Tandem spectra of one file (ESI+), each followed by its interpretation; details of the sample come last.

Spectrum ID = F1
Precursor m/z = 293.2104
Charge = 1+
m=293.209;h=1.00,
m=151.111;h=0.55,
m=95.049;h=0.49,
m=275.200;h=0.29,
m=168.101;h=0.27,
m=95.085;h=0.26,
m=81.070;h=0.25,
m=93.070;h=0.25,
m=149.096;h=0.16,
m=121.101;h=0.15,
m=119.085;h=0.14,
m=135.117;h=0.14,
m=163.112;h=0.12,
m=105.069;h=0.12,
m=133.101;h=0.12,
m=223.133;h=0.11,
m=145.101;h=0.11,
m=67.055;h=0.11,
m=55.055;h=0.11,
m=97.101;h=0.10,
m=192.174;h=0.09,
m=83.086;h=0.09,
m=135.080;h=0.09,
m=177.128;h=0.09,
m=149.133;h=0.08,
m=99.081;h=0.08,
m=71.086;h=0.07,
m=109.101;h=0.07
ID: The ion is C18H29O3+. Estimated probability 1.00. Retention 4.2 min.
Assigned peaks: 293.209 C18H29O3+ precursor; 275.200 C18H27O2+; 223.133 C13H19O3+; 177.128 C12H17O+; 163.112 C11H15O+; 151.111 C10H15O+; 149.133 C11H17+; 149.096 C10H13O+; 145.101 C11H13+; 135.117 C10H15+; 135.080 C9H11O+; 133.101 C10H13+; 121.101 C9H13+; 119.085 C9H11+; 109.101 C8H13+; 105.069 C8H9+; 99.081 C6H11O+; 97.101 C7H13+; 95.085 C7H11+; 95.049 C6H7O+; 93.070 C7H9+; 83.086 C6H11+; 81.070 C6H9+; 71.086 C5H11+; 67.055 C5H7+; 55.055 C4H7+

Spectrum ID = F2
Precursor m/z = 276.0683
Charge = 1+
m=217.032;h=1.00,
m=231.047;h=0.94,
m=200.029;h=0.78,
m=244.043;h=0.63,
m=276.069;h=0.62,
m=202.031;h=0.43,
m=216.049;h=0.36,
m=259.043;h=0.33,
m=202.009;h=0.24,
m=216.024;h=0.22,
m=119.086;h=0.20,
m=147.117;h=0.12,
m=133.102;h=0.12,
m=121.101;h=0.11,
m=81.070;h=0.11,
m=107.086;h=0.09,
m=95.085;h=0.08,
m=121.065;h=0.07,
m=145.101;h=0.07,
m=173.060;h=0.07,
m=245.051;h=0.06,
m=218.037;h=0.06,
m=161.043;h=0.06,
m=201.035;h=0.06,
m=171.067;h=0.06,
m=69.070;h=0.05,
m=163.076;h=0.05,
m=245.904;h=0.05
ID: The ion is C14H14NO3S+. Estimated probability 0.90. Retention 4.2 min.
Assigned peaks: 276.069 C14H14NO3S+ precursor; 259.043 C14H11O3S+; 244.043 C13H10NO2S+; 231.047 C13H11O2S+; 217.032 C12H9O2S+; 216.024 C12H8O2S+•; 202.031 C11H8NOS+; 202.009 C11H6O2S+•; 200.029 C12H8OS+•; 173.060 C11H9O2+; 163.076 C10H11O2+; 161.043 C10H9S+; 145.101 C11H13+; 121.065 C8H9O+; 119.086 C9H11+; 107.086 C8H11+; 81.070 C6H9+; 69.070 C5H9+

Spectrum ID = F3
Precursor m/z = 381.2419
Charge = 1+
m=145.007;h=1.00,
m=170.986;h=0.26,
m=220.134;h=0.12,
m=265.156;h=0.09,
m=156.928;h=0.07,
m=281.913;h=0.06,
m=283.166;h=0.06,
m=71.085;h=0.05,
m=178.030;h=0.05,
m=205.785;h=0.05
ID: No confident match or formula. Retention 4.2 min.

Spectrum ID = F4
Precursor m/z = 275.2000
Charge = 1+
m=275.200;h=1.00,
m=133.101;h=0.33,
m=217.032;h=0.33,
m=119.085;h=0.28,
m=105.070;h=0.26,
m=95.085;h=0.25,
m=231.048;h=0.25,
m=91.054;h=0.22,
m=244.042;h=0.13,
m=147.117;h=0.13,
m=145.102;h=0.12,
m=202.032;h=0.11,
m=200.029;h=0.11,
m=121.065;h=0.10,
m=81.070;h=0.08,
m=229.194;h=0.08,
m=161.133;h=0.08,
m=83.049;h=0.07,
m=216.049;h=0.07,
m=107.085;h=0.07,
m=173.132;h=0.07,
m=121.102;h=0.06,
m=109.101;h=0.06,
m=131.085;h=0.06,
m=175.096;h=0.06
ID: The ion is C18H27O2+. Estimated probability 0.99. Retention 4.2 min.
Assigned peaks: 275.200 C18H27O2+ precursor; 173.132 C13H17+; 161.133 C12H17+; 147.117 C11H15+; 145.102 C11H13+; 133.101 C10H13+; 131.085 C10H11+; 121.065 C8H9O+; 119.085 C9H11+; 109.101 C8H13+; 107.085 C8H11+; 105.070 C8H9+; 95.085 C7H11+; 91.054 C7H7+; 83.049 C5H7O+; 81.070 C6H9+

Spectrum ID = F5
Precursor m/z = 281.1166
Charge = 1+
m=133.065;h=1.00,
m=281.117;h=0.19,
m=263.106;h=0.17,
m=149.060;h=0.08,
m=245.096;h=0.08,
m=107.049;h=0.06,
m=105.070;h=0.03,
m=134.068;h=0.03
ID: The ion is C18H17O3+. Estimated probability 0.98. Retention 4.3 min.
Assigned peaks: 281.117 C18H17O3+ precursor; 263.106 C18H15O2+; 245.096 C18H13O+; 149.060 C9H9O2+; 133.065 C9H9O+; 107.049 C7H7O+
Candidates for C18H18O4 [M+H-H2O]+, with the chance of each: Enterolactone, O=C1OCC(Cc2cccc(O)c2)C1Cc1cccc(O)c1 30%; other 70%

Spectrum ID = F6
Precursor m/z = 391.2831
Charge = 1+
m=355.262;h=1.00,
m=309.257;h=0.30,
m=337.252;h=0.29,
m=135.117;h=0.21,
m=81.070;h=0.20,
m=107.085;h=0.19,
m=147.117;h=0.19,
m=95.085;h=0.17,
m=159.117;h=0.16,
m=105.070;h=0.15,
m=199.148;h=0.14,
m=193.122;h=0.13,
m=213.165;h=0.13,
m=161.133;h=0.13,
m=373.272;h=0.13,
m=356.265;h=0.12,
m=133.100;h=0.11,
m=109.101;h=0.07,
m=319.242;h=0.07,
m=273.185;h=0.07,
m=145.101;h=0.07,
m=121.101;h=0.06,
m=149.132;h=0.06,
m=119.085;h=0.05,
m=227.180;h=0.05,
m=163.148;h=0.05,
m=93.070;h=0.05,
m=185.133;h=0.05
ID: The ion is C24H39O4+. Estimated probability 1.00. Retention 4.3 min.
Assigned peaks: 373.272 C24H37O3+; 355.262 C24H35O2+; 337.252 C24H33O+; 319.242 C24H31+; 309.257 C23H33+; 273.185 C18H25O2+; 227.180 C17H23+; 199.148 C15H19+; 193.122 C12H17O2+; 185.133 C14H17+; 163.148 C12H19+; 161.133 C12H17+; 159.117 C12H15+; 149.132 C11H17+; 147.117 C11H15+; 145.101 C11H13+; 135.117 C10H15+; 133.100 C10H13+; 121.101 C9H13+; 119.085 C9H11+; 109.101 C8H13+; 107.085 C8H11+; 105.070 C8H9+; 95.085 C7H11+; 93.070 C7H9+; 81.070 C6H9+

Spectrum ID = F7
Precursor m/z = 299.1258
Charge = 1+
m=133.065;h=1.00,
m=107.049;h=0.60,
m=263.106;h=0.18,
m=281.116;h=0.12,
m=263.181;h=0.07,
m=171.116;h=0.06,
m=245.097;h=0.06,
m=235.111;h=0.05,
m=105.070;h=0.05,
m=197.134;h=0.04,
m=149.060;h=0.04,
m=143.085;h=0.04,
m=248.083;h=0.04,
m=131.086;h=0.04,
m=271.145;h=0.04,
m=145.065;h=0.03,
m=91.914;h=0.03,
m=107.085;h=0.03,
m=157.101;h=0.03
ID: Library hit: Enterolactone; C18H18O4; [M+H]+; O=C1OCC(Cc2cccc(O)c2)C1Cc1cccc(O)c1. Retention 4.3 min.
Assigned peaks: 281.116 C18H17O3+; 263.106 C18H15O2+; 245.097 C18H13O+; 235.111 C17H15O+; 149.060 C9H9O2+; 145.065 C10H9O+; 133.065 C9H9O+; 107.049 C7H7O+ from *Cc1cccc(O)c1; 105.070 C8H9+

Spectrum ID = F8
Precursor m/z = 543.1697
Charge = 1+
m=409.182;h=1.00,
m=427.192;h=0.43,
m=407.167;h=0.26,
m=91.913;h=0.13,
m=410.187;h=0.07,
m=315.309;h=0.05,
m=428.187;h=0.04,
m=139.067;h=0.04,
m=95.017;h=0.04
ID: Not annotated. Retention 4.3 min.

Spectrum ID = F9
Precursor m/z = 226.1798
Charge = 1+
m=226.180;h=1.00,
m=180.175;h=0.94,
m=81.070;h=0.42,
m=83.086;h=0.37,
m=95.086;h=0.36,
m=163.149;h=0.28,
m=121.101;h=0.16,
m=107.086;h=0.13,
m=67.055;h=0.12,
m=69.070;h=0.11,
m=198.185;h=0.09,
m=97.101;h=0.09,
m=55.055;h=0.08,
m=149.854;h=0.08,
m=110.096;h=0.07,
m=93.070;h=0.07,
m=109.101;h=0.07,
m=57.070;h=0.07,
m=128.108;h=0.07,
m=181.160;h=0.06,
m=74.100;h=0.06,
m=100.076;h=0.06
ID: The ion is C13H24NO2+. Estimated probability 1.00. Retention 4.4 min.
Assigned peaks: 226.180 C13H24NO2+ precursor; 198.185 C12H24NO+; 180.175 C12H22N+; 163.149 C12H19+; 121.101 C9H13+; 110.096 C7H12N+; 109.101 C8H13+; 107.086 C8H11+; 100.076 C5H10NO+; 97.101 C7H13+; 95.086 C7H11+; 93.070 C7H9+; 83.086 C6H11+; 81.070 C6H9+; 69.070 C5H9+; 67.055 C5H7+; 57.070 C4H9+; 55.055 C4H7+

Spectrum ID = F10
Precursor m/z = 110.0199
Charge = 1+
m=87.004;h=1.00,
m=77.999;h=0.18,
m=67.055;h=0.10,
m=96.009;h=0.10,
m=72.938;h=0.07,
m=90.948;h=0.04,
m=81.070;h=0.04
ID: Unassigned. Retention 4.4 min.

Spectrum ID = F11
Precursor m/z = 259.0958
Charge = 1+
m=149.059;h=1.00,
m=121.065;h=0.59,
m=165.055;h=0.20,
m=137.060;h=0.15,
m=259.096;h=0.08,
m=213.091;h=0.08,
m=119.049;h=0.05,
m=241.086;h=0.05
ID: O-Desmethylangolensin, CC(C(=O)c1ccc(O)cc1O)c1ccc(O)cc1; C15H14O4, [M+H]+. No standard was run. Estimated probability 0.97. Retention 4.4 min.
Assigned peaks: 259.096 C15H15O4+ precursor; 241.086 C15H13O3+; 213.091 C14H13O2+; 165.055 C9H9O3+ from *C(C)C(=O)c1ccc(O)cc1O; 149.059 C9H9O2+ from *C(=O)C(C)c1ccc(O)cc1; 137.060 C8H9O2+; 121.065 C8H9O+ from *C(C)c1ccc(O)cc1; 119.049 C8H7O+
Candidates for C15H14O4 [M+H]+, with the chance of each: O-Desmethylangolensin, CC(C(=O)c1ccc(O)cc1O)c1ccc(O)cc1 97%; other 3%

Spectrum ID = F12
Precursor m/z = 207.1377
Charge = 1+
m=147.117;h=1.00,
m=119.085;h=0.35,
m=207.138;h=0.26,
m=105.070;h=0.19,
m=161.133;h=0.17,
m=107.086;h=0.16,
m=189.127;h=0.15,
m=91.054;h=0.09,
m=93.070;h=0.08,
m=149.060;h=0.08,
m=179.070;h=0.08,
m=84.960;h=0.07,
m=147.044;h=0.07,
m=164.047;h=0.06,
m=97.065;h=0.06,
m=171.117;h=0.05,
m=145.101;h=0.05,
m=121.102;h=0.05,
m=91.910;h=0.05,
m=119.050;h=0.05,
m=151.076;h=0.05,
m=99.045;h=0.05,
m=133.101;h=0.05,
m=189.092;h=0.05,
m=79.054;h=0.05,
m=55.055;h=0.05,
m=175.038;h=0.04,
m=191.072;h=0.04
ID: The ion is C13H19O2+. Estimated probability 1.00. Retention 4.5 min.
Assigned peaks: 207.138 C13H19O2+ precursor; 189.127 C13H17O+; 171.117 C13H15+; 161.133 C12H17+; 151.076 C9H11O2+; 149.060 C9H9O2+; 147.117 C11H15+; 145.101 C11H13+; 133.101 C10H13+; 121.102 C9H13+; 119.085 C9H11+; 119.050 C8H7O+; 107.086 C8H11+; 105.070 C8H9+; 99.045 C5H7O2+; 97.065 C6H9O+; 93.070 C7H9+; 91.054 C7H7+; 79.054 C6H7+; 55.055 C4H7+

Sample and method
Sample origin: Mus musculus
MS platform: Q Exactive
Treatment: BBS (control)
Latitude and longitude as deposited: 42.06 N, 87.67 W
Material: stool
Extract: methanol-water (1:1)
Time: surgery
Method: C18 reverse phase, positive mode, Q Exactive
Strain: C57BL/6N
Sleep: sleep deprivation
Title: ONR Primary - Stool
